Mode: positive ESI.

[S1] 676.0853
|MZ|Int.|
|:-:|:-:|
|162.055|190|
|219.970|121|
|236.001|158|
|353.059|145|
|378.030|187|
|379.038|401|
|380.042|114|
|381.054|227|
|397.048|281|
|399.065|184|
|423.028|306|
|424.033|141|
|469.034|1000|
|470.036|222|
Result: No annotation. RT = 1.9 min

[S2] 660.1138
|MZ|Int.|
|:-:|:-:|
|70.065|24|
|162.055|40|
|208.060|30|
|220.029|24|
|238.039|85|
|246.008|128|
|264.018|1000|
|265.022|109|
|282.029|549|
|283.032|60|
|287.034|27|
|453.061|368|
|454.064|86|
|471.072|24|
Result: Unassigned. RT = 1.9 min

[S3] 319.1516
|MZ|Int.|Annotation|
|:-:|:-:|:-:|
|60.056|26||
|114.092|32||
|132.045|38||
|231.077|94|C12H11N2O3+ loss of C2H8N4|
|233.140|78|C12H17N4O+ loss of C2H2N2O2|
|259.119|211|C13H15N4O2+ loss of CH4N2O|
|260.123|33||
|277.130|1000|C13H17N4O3+ loss of CH2N2|
|278.134|146||
|284.114|75|C14H14N5O2+ loss of H2O + NH3|
|301.141|26||
|302.125|530|C14H16N5O3+ loss of NH3|
|303.129|88||
|319.152|843|precursor|
Result: Ion formula probably C14H19N6O3+. RT = 1.9 min

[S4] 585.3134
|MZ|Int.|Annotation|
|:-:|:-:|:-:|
|70.065|861|C4H8N+|
|86.097|369|C5H12N+|
|98.060|715|C5H8NO+|
|126.055|373|C6H8NO2+|
|157.134|330|C8H17N2O+|
|187.108|733|C8H15N2O3+|
|194.118|470|C11H16NO2+|
|212.128|358|C11H18NO3+|
|213.124|1000|C10H17N2O3+|
|230.139|972|C11H20NO4+|
|261.160|354|C15H21N2O2+|
|291.171|415|C16H23N2O3+|
|309.181|654|C16H25N2O4+|
|310.176|446|C15H24N3O4+|
Result: Likely formula C27H44N4O10 ([M+H]+, ion C27H45N4O10+). Class: Carboxylic acids and derivatives. RT = 1.9 min.
Chance of each structure for C27H44N4O10 [M+H]+: CC(C)CC(NCC(=O)C(O)C(O)C(O)CO)C(=O)N1CCCC1C(=O)N1CCCC1C(=O)N1CCCC1C(=O)O (in silico) (12%) | CCC(C)C(NCC(=O)C(O)C(O)C(O)CO)C(=O)N1CCCC1C(=O)N1CCCC1C(=O)N1CCCC1C(=O)O (in silico) (5%) | other (83%)

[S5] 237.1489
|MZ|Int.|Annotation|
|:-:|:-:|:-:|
|59.050|450|C3H7O+|
|69.070|177|C5H9+|
|97.065|157|C6H9O+|
|105.034|987|C7H5O+|
|107.086|188|C8H11+|
|121.065|437|C8H9O+|
|135.081|271|C9H11O+|
|136.112|169||
|144.081|457||
|149.060|509|C9H9O2+ loss of C5H12O|
|159.117|157|C12H15+ loss of C2H6O3|
|163.076|1000|C10H11O2+ loss of C4H10O|
|219.138|163|C14H19O2+ loss of H2O|
|237.148|502|precursor|
Result: The ion is best explained as C14H21O3+. RT = 2.0 min

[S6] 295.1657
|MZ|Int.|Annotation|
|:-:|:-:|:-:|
|55.055|61|C4H7+|
|59.050|9||
|83.049|20|C5H7O+|
|86.097|7||
|95.060|21|C5H7N2+|
|101.060|82|C5H9O2+|
|133.076|29|C8H9N2+|
|136.062|10||
|136.076|78|C8H10NO+|
|137.079|9||
|177.102|17|C10H13N2O+|
|195.113|281|C10H15N2O2+|
|196.116|28||
|295.166|1000|precursor|
Result: The ion is C15H23N2O4+. RT = 2.0 min

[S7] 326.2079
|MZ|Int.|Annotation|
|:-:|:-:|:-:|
|70.066|1000|C4H8N+|
|72.081|152|C4H10N+|
|86.097|188|C5H12N+|
|110.071|49|C5H8N3+|
|116.071|621|C5H10NO2+|
|162.055|49|C9H8NO2+|
|183.149|841|C10H19N2O+|
|184.153|80||
|185.165|134|C10H21N2O+|
|211.144|405|C11H19N2O2+|
|212.148|51||
|213.160|50|C11H21N2O2+|
|229.155|88|C11H21N2O3+ loss of C5H7NO|
|326.205|48|precursor|
Result: Likely formula C16H27N3O4 ([M+H]+, ion C16H28N3O4+). Class: Carboxylic acids and derivatives. RT = 2.0 min.
Chance of each structure for C16H27N3O4 [M+H]+: Pro-Leu-Pro, CC(C)CC(NC(=O)C1CCCN1)C(=O)N1CCCC1C(=O)O (21%) | Pro-Ile-Pro, CCC(C)C(NC(=O)C1CCCN1)C(=O)N1CCCC1C(=O)O (18%) | other (61%)

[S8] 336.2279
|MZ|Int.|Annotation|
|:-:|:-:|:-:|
|60.056|62||
|70.066|60|C4H8N+|
|72.081|68|C4H10N+|
|84.081|79|C5H10N+|
|86.035|124||
|107.049|132|C7H7O+|
|114.092|118|C6H12NO+|
|146.060|63|C9H8NO+|
|206.118|1000|C12H16NO2+|
|207.121|133||
|234.124|942|C12H16N3O2+|
|235.128|78||
|319.202|173|C18H27N2O3+ loss of NH3|
|336.229|665|precursor|
Result: Likely formula C18H29N3O3 ([M+H]+, ion C18H30N3O3+). Class: Phenols. RT = 2.0 min.
Chance of each structure for C18H29N3O3 [M+H]+: CC(=O)NCCCCNCCCNC(=O)CCc1ccc(O)cc1 (in silico) (20%) | other (80%)

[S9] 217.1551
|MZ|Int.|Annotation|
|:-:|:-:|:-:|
|72.081|41|C4H10N+|
|86.097|717|C5H12N+|
|111.044|49|C6H7O2+|
|135.081|51|C9H11O+ loss of CH10N2O2|
|144.081|40||
|145.076|61||
|146.118|1000|C7H16NO2+ loss of C3H5NO|
|147.121|68||
|153.091|48|C9H13O2+ loss of CH8N2O|
|155.070|72||
|157.134|145|C8H17N2O+ loss of C2H4O2|
|160.076|260||
|173.081|48||
|217.154|42|precursor|
Result: Likely formula C10H20N2O3 ([M+H]+, ion C10H21N2O3+). Class: Carboxylic acids and derivatives. RT = 2.0 min

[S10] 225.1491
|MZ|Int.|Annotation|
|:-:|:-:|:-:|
|81.070|164|C6H9+|
|93.070|325|C7H9+|
|105.070|187|C8H9+|
|107.086|411|C8H11+|
|119.086|500|C9H11+|
|121.101|320||
|151.076|207|C9H11O2+ loss of C4H10O|
|155.071|449|C8H11O3+ loss of C5H10|
|161.133|1000|C12H17+ loss of CH2O2 + H2O|
|165.055|179||
|179.143|183|C12H19O+ loss of CH2O2|
|189.128|241|C13H17O+ loss of 2 H2O|
|207.138|431|C13H19O2+ loss of H2O|
|225.149|277|precursor|
Result: The ion is C13H21O3+. RT = 2.0 min

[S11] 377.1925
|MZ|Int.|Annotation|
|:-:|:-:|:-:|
|70.066|281|C4H8N+|
|74.060|951|C3H8NO+|
|86.097|259|C5H12N+|
|99.044|140|C5H7O2+|
|117.055|250|C5H9O3+|
|188.092|173|C8H14NO4+|
|200.092|179|C9H14NO4+|
|202.108|175|C9H16NO4+|
|218.103|1000|C9H16NO5+|
|219.106|112||
|233.150|114|C10H21N2O4+|
|331.187|114|C15H27N2O6+ loss of CH2O2|
|359.182|111|C16H27N2O7+ loss of H2O|
|377.192|334|precursor|
Result: Likely formula C16H28N2O8 ([M+H]+, ion C16H29N2O8+). RT = 2.0 min

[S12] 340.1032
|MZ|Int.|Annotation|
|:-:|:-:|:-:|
|70.066|106|C4H8N+|
|73.029|109|C3H5O2+|
|84.081|136|C5H10N+|
|86.097|343|C5H12N+|
|108.045|259|C6H6NO+|
|126.055|480|C6H8NO2+|
|138.055|109|C7H8NO2+|
|162.055|1000|C9H8NO2+|
|166.050|276|C8H8NO3+|
|177.055|179|C10H9O3+|
|190.050|295|C10H8NO3+|
|208.061|385|C10H10NO4+|
|297.145|339||
|322.177|113||
Result: Likely formula C15H17NO8 ([M+H]+, ion C15H18NO8+). RT = 2.1 min

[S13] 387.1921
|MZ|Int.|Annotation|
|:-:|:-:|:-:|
|60.081|1000|C3H10N+|
|70.065|236|C4H8N+|
|72.081|178|C4H10N+|
|84.081|163|C5H10N+|
|86.097|521|C5H12N+|
|107.049|431|C7H7O+|
|116.071|330|C5H10NO2+|
|121.065|530|C8H9O+|
|136.076|387|C8H10NO+|
|147.044|183|C9H7O2+|
|162.055|847|C9H8NO2+|
|208.061|211|C10H10NO4+|
|222.076|434|C11H12NO4+|
|387.192|656|precursor|
Result: Likely formula C21H27N2O5 ([M]+, ion C21H27N2O5+). Class: Carboxylic acids and derivatives. RT = 2.1 min.
Chance of each structure for C21H27N2O5 [M]+: C[N+](C)(C)C(Cc1ccc(O)cc1)C(=O)NC(Cc1ccc(O)cc1)C(=O)O (in silico) (22%) | other (78%)

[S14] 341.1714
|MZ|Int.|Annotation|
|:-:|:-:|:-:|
|86.097|170|C5H12N+|
|102.055|108|C4H8NO2+|
|105.034|165|C7H5O+|
|108.044|347|C6H6NO+|
|122.060|88|C7H8NO+|
|126.055|723|C6H8NO2+|
|138.055|181|C7H8NO2+|
|163.076|272|C10H11O2+|
|166.050|434|C8H8NO3+|
|170.118|82|C9H16NO2+|
|251.139|100|C13H19N2O3+ loss of C3H6O3|
|297.145|516|C14H21N2O5+ loss of C2H4O|
|298.148|88||
|341.171|1000|precursor|
Result: Ion formula probably C16H25N2O6+. RT = 2.1 min

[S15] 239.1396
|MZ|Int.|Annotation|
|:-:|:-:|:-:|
|59.050|325|C3H7O+|
|86.097|85|C5H12N+|
|101.060|126|C5H9O2+|
|105.034|867|C7H5O+|
|123.081|127|C8H11O+|
|133.101|85||
|149.060|266|C9H9O2+ loss of C3H10N2O|
|152.071|109|C8H10NO2+ loss of C4H9NO|
|163.076|704|C10H11O2+ loss of C2H8N2O|
|175.123|260|C11H15N2+ loss of CH2O2 + H2O|
|194.081|110|C10H12NO3+ loss of C2H7N|
|221.129|1000|C12H17N2O2+ loss of H2O|
|222.132|115||
|239.139|276|precursor|
Result: The ion is C12H19N2O3+. RT = 2.1 min.
Chance of each structure for C12H15NO3 [M+NH4]+: Carbofuran, CNC(=O)Oc1cccc2c1OC(C)(C)C2 (16%) | other (84%)

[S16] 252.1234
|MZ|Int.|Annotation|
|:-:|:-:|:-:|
|86.060|1000|C4H8NO+|
|87.044|56|C4H7O2+|
|87.064|43||
|104.071|161|C4H10NO2+|
|107.049|310|C7H7O+|
|108.053|25||
|252.123|46|precursor|
Result: Likely formula C13H17NO4 ([M+H]+, ion C13H18NO4+). Class: Carboxylic acids and derivatives. RT = 2.1 min.
Chance of each structure for C13H17NO4 [M+H]+: O=C(O)CCCNC(=O)CCc1ccc(O)cc1 (in silico) (21%) | other (79%)

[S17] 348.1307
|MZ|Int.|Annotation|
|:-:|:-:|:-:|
|70.066|207|C4H8N+|
|72.081|180|C4H10N+|
|74.060|412|C3H8NO+|
|84.081|169|C5H10N+|
|86.097|224|C5H12N+|
|87.044|182|C4H7O2+|
|106.065|403|C7H8N+|
|132.045|269|C8H6NO+|
|158.081|173|C7H12NO3+|
|170.081|207|C8H12NO3+|
|188.092|903|C8H14NO4+|
|330.120|1000|C15H16N5O4+ loss of H2O|
|331.125|200||
|348.130|730|precursor|
Result: Ion formula probably C15H18N5O5+. This ion alone may not settle the call. RT = 2.1 min

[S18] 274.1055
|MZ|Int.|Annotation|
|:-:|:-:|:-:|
|69.070|90|C5H9+|
|74.060|541|C3H8NO+|
|81.070|110|C6H9+|
|86.097|1000|C5H12N+|
|105.070|100|C8H9+|
|116.071|122|C5H10NO2+|
|123.044|252|C7H7O2+|
|126.022|147||
|132.102|688|C6H14NO2+|
|144.066|112|C6H10NO3+|
|165.055|329|C9H9O3+|
|216.160|181||
|239.092|605||
|274.105|388|precursor|
Result: Likely formula C13H17NO4 ([M+Na]+, ion C13H17NNaO4+). Class: Carboxylic acids and derivatives. This ion alone may not settle the call. RT = 2.1 min

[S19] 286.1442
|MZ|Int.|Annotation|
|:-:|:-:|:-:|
|55.055|102|C4H7+|
|59.050|16||
|72.081|47|C4H10N+|
|83.049|31|C5H7O+|
|86.097|19||
|101.060|129|C5H9O2+|
|128.071|23|C6H10NO2+|
|140.071|26|C7H10NO2+|
|148.076|18||
|157.097|12||
|186.091|470|C12H12NO+|
|187.095|61||
|189.123|12||
|286.144|1000|precursor|
Result: The ion is C17H20NO3+. RT = 2.1 min

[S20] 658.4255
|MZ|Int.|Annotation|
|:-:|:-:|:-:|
|70.065|708|C4H8N+|
|72.081|716|C4H10N+|
|74.060|360|C3H8NO+|
|86.097|1000|C5H12N+|
|116.071|283|C5H10NO2+|
|156.113|220|C7H14N3O+|
|159.076|148|C6H11N2O3+|
|171.113|333|C8H15N2O2+|
|173.129|217|C8H17N2O2+|
|175.119|572|C6H15N4O2+|
|185.165|144|C10H21N2O+|
|254.150|363|C12H20N3O3+|
|272.160|283|C12H22N3O4+|
|313.161|245||
Result: Likely formula C29H55N9O8 ([M+H]+, ion C29H56N9O8+). Class: Polypeptides. RT = 2.1 min

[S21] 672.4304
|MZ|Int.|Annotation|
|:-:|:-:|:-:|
|70.066|190|C4H8N+|
|72.081|174|C4H10N+|
|84.081|179|C5H10N+|
|86.097|1000|C5H12N+|
|110.072|59|C5H8N3+|
|116.071|124|C5H10NO2+|
|129.102|146|C6H13N2O+|
|130.086|82|C6H12NO2+|
|147.113|101|C6H15N2O2+|
|157.134|160|C8H17N2O+|
|185.129|403|C9H17N2O2+|
|185.165|70|C10H21N2O+|
|253.192|53|C14H25N2O2+|
|258.145|93|C11H20N3O4+|
Result: The ion is C31H58N7O9+. Class: Carboxylic acids and derivatives. RT = 2.2 min

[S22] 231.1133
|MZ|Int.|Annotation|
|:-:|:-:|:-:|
|74.024|62|C2H4NO2+|
|130.065|172|C9H8N+ indolylmethyl (quinolinium)|
|144.081|73|C10H10N+ loss of C3H5NO2|
|146.060|118|C9H8NO+ loss of C4H7NO|
|154.065|58|C11H8N+ loss of C2H7NO2|
|157.089|41||
|158.097|1000|C11H12N+ loss of C2H3NO2|
|159.100|121||
|168.081|178|C12H10N+ loss of CH5NO2|
|168.139|40||
|188.071|298|C11H10NO2+ loss of C2H5N|
|214.086|291|C13H12NO2+ loss of NH3|
|215.090|45||
|231.113|181|precursor|
Result: Putatively Tetrahydroharman-3-carboxylic acid (C13H14N2O2, [M+H]+): CC1NC(C(=O)O)Cc2c1[nH]c1ccccc21. Belongs to Alkaloids and derivatives / Harmala alkaloids. RT = 2.2 min

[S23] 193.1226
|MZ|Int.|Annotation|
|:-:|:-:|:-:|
|67.055|83|C5H7+|
|79.054|31||
|91.054|194|C7H7+|
|93.070|34||
|105.070|142|C8H9+ loss of C4H8O2|
|119.086|42|C9H11+ loss of C3H6O2|
|131.086|93|C10H11+ loss of C2H6O2|
|133.101|1000||
|134.105|98||
|135.044|67|C8H7O2+ loss of C4H10|
|147.117|93|C11H15+ loss of CH2O2|
|175.112|67|C12H15O+ loss of H2O|
|177.104|70||
|193.123|148|precursor|
Result: The ion is C12H17O2+. RT = 2.2 min

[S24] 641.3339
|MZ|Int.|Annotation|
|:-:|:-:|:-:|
|70.066|61|C4H8N+|
|84.081|161|C5H10N+|
|86.097|148|C5H12N+|
|104.053|105|C4H10NS+|
|129.102|181|C6H13N2O+|
|130.086|156|C6H12NO2+|
|136.076|1000|C8H10NO+|
|137.079|87||
|146.064|78|C6H12NOS+|
|147.113|170|C6H15N2O2+|
|191.085|80||
|219.080|68||
|260.197|75|C12H26N3O3+|
|364.133|91|C17H22N3O4S+|
Result: Likely formula C29H48N6O8S ([M+H]+, ion C29H49N6O8S+). Class: Polypeptides. RT = 2.2 min

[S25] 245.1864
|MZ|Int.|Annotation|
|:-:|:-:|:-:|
|84.081|31||
|86.060|33||
|86.097|1000|C5H12N+|
|87.100|56||
|114.055|26||
|132.102|125|C6H14NO2+|
|133.101|107||
|147.117|32||
|151.112|38||
|175.112|23||
|193.123|50||
|211.133|39||
|245.186|56|precursor|
Result: Likely formula C12H24N2O3 ([M+H]+, ion C12H25N2O3+). Class: Carboxylic acids and derivatives. RT = 2.2 min.
Chance of each structure for C12H24N2O3 [M+H]+: Isoleucylisoleucine, CCC(C)C(N)C(=O)NC(C(=O)O)C(C)CC (6%) | Leucylleucine, CC(C)CC(N)C(=O)NC(CC(C)C)C(=O)O (5%) | H-Leu-Ile-OH, CCC(C)C(NC(=O)C(N)CC(C)C)C(=O)O (5%) | H-Ile-Leu-OH, CCC(C)C(N)C(=O)NC(CC(C)C)C(=O)O (4%) | other (80%)

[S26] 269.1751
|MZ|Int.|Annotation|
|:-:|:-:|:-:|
|81.070|218|C6H9+|
|95.086|225|C7H11+|
|107.086|208|C8H11+|
|133.101|273||
|135.081|284|C9H11O+|
|151.112|240|C10H15O+|
|173.133|247|C13H17+ loss of C2H8O4|
|179.107|285||
|191.143|285|C13H19O+ loss of C2H6O3|
|193.123|256|C12H17O2+ loss of C3H8O2|
|215.143|247|C15H19O+ loss of 3 H2O|
|233.154|605|C15H21O2+ loss of 2 H2O|
|251.165|353|C15H23O3+ loss of H2O|
|269.175|1000|precursor|
Result: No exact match. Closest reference: Dihydroartemisinin, CC1CCC2C(C)C(O)OC3OC4(C)CCC1C32OO4 ([M+H-H2O]+ 267.1591), shifted by +2.0157 (+H2). Ion formula C15H25O4+. Treat the relationship as a lead only. RT = 2.2 min

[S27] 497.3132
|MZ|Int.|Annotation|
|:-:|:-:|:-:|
|70.065|340|C4H8N+|
|84.081|326|C5H10N+|
|98.097|498|C6H12N+|
|100.076|211|C5H10NO+|
|107.049|278|C7H7O+|
|112.112|1000|C7H14N+|
|129.139|689|C7H17N2+|
|147.044|480|C9H7O2+|
|155.118|290|C8H15N2O+|
|204.102|466|C12H14NO2+|
|303.171|203|C17H23N2O3+|
|362.245|268|C20H32N3O3+|
|377.255|438|C20H33N4O3+|
|497.314|668|precursor|
Result: Likely formula C28H40N4O4 ([M+H]+, ion C28H41N4O4+). RT = 2.2 min.
Chance of each structure for C28H40N4O4 [M+H]+: O=C1CC(c2ccc(O)cc2)NCCCNCCCCN(C(=O)CCc2ccc(O)cc2)CCCN1 (in silico) (20%) | other (80%)

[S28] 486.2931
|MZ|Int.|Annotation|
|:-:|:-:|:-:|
|70.065|595|C4H8N+|
|72.081|56|C4H10N+|
|86.097|182|C5H12N+|
|157.097|196|C7H13N2O2+|
|157.134|98|C8H17N2O+|
|169.134|30||
|185.092|165|C8H13N2O3+|
|185.129|114|C9H17N2O2+|
|215.139|1000|C10H19N2O3+|
|216.143|100||
|272.161|28||
|284.161|70|C13H22N3O4+|
|302.171|197|C13H24N3O5+|
|303.175|28||
Result: Likely formula C22H39N5O7 ([M+H]+, ion C22H40N5O7+). Class: Polypeptides. RT = 2.2 min.
Chance of each structure for C22H39N5O7 [M+H]+: CC(C)CC(NC(=O)C(C)N)C(=O)NC(CO)C(=O)N1CCCC1C(=O)NC(C(=O)O)C(C)C (in silico) (6%) | CC(C)CC(N)C(=O)NC(C)C(=O)NC(CO)C(=O)N1CCCC1C(=O)NC(C(=O)O)C(C)C (in silico) (6%) | other (88%)

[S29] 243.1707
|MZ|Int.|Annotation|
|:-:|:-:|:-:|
|70.065|155|C4H8N+|
|86.097|274|C5H12N+|
|130.086|1000|C6H12NO2+|
|131.090|65||
|227.085|181||
|243.171|98|precursor|
Result: Likely formula C12H22N2O3 ([M+H]+, ion C12H23N2O3+). Class: Carboxylic acids and derivatives. RT = 2.3 min

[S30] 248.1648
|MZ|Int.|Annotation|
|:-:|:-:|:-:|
|55.055|50|C4H7+|
|81.070|33|C6H9+|
|93.070|28|C7H9+|
|101.060|66|C5H9O2+|
|133.101|33||
|135.117|91||
|146.060|247|C9H8NO+|
|147.064|25||
|148.112|286|C10H14N+|
|149.115|30||
|149.133|34|C11H17+ loss of C4H5NO2|
|153.128|23|C10H17O+ loss of C5H5NO|
|195.138|35|C12H19O2+ loss of C3H3N|
|248.165|1000|precursor|
Result: The ion is C15H22NO2+. RT = 2.3 min.
Chance of each structure for C15H21NO2 [M+H]+: [2-(methylamino)-1-phenylpropyl] 2-methylbut-2-enoate, CC=C(C)C(=O)OC(c1ccccc1)C(C)NC (25%) | other (75%)

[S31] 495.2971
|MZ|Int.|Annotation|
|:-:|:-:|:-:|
|56.050|148|C3H6N+|
|72.081|169|C4H10N+|
|84.081|534|C5H10N+|
|98.097|325|C6H12N+|
|100.076|736|C5H10NO+|
|112.112|813|C7H14N+|
|129.139|229|C7H17N2+|
|155.118|538|C8H15N2O+|
|213.091|147|C14H13O2+|
|225.091|243|C15H13O2+|
|271.097|143|C16H15O4+|
|452.255|140|C26H34N3O4+ loss of C2H5N|
|466.271|271|C27H36N3O4+ loss of CH3N|
|495.297|1000|precursor|
Result: Likely formula C28H38N4O4 ([M+H]+, ion C28H39N4O4+). Class: Macrolactams. RT = 2.3 min.
Chance of each structure for C28H38N4O4 [M+H]+: O=C1CC2NCCCNCCCCN(CCCN1)C(=O)CCc1ccc(O)c(c1)Oc1ccc2cc1 (in silico) (17%) | O=C1CC2NCCCNCCCCN(CCCN1)C(=O)C(Cc1ccc(O)cc1)c1cc2ccc1O (in silico) (3%) | other (80%)

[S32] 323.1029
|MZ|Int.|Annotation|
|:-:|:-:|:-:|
|70.065|61|C4H8N+|
|72.081|97||
|120.081|48|C8H10N+|
|130.123|99||
|138.055|31||
|162.055|148|C9H8NO2+|
|164.107|1000||
|165.111|115||
|166.086|37||
|191.081|26||
|194.118|60||
|223.108|23||
|276.090|145|C17H12N2O2+•|
|277.094|41||
Result: Formula only (level 4): C18H14N2O4, [M+H]+. RT = 2.3 min

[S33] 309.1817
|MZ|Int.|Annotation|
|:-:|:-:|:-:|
|70.065|58|C4H8N+|
|72.081|286|C4H10N+|
|96.044|64|C5H6NO+|
|113.107|44|C6H13N2+|
|114.092|1000|C6H12NO+|
|115.095|68||
|131.118|967|C6H15N2O+|
|132.121|63||
|134.060|88|C8H8NO+|
|137.060|324|C8H9O2+|
|209.129|65|C11H17N2O2+|
|250.144|156|C14H20NO3+ loss of C2H5NO|
|267.171|67|C14H23N2O3+ loss of C2H2O|
|309.181|764|precursor|
Result: Likely formula C16H24N2O4 ([M+H]+, ion C16H25N2O4+). Class: Phenols. RT = 2.3 min.
Chance of each structure for C16H24N2O4 [M+H]+: COc1cc(CCC(=O)NCCCCNC(C)=O)ccc1O (in silico) (22%) | other (78%)

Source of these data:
Sample origin: Mus musculus
Acquired on: Q Exactive
Material: feces
Method: C18 positive mode DDA Q Exactive
Title: Maternal Infant Mouse Antibiotics
Tags: antibiotics, milk
